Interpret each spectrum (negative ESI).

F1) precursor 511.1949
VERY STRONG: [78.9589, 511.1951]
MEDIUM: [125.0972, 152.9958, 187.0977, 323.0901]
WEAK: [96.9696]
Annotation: Ion formula C21H36O12P-; adduct and structure open. Class: Glycerophospholipids.
Peaks:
  78.9589: O3P-
  125.0972: C8H13O-
  152.9958: C3H6O5P-
  187.0977: C9H15O4-
  323.0901: C12H20O8P- (loss of C9H16O4)
  511.1951: C21H36O12P- (precursor)

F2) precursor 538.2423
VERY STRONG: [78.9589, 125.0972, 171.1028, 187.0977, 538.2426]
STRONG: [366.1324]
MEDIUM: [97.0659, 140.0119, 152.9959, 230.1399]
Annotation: Ion formula C23H41NO11P-; adduct and structure open.
Peaks:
  78.9589: O3P-
  97.0659: C6H9O-
  125.0972: C8H13O-
  140.0119: C2H7NO4P-
  152.9959: C3H6O5P-
  171.1028: C9H15O3-
  187.0977: C9H15O4-
  230.1399: C11H20NO4-
  366.1324: C14H25NO8P- (loss of C9H16O3)
  538.2426: C23H41NO11P- (precursor)

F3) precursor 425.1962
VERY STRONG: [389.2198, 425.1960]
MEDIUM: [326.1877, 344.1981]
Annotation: Ion C20H30ClN4O4-, likely [M+Cl]- of C20H30N4O4; structure open.
Peaks:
  326.1877: C19H24N3O2- (loss of CH6ClNO2)
  344.1981: C19H26N3O3- (loss of CH4ClNO)
  389.2198: C20H29N4O4- (loss of HCl)
  425.1960: C20H30ClN4O4- (precursor)

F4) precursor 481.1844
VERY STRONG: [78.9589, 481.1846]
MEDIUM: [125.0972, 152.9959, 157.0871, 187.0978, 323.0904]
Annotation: Ion C20H34O11P-; neutral C20H35O11P, RDBE 4; structure open.
Peaks:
  78.9589: O3P-
  125.0972: C8H13O-
  152.9959: C3H6O5P-
  157.0871: C8H13O3-
  187.0978: C9H15O4-
  323.0904: C12H20O8P- (loss of C8H14O3)
  481.1846: C20H34O11P- (precursor)

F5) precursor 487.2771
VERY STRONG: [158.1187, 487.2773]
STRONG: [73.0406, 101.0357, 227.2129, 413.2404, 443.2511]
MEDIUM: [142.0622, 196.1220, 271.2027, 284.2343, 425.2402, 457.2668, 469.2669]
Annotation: Ion formula C22H39N4O8-; adduct and structure open.
Peaks:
  73.0406: C2H5N2O-
  101.0357: C3H5N2O2-
  142.0622: C5H8N3O2-
  158.1187: C8H16NO2-
  227.2129: C13H27N2O-
  271.2027: C14H27N2O3-
  284.2343: C15H30N3O2-
  413.2404: C19H33N4O6- (loss of C3H6O2)
  425.2402: C20H33N4O6- (loss of C2H6O2)
  443.2511: C20H35N4O7- (loss of C2H4O)
  457.2668: C21H37N4O7- (loss of CH2O)
  469.2669: C22H37N4O7- (loss of H2O)
  487.2773: C22H39N4O8- (precursor)
